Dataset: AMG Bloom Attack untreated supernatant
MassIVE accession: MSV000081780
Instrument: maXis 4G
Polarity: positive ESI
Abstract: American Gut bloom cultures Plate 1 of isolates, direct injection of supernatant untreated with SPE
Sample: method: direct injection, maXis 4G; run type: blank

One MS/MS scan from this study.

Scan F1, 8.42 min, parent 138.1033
92.0474, int 0.07 / 93.0259, int 0.09 / 94.0656, int 0.14 = C6H8N+ (CH4N2 lost) / 95.0861, int 0.11 / 98.0963, int 0.13 = C6H12N+ (CN2 lost) / 138.1036, int 1.00 = C7H12N3+ (precursor)

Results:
F1 (138.1033): Ion C7H12N3+, likely [M+H]+ of C7H11N3; structure open.
Structure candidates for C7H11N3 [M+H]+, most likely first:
4,6-dimethylpyridine-2,3-diamine, Cc1cc(C)c(N)c(N)n1 0.24
5,6-dimethylpyridine-2,3-diamine, Cc1cc(N)c(N)nc1C 0.04
5-methylbenzene-1,2,3-triamine, Cc1cc(N)c(N)c(N)c1 0.03
not listed 0.69
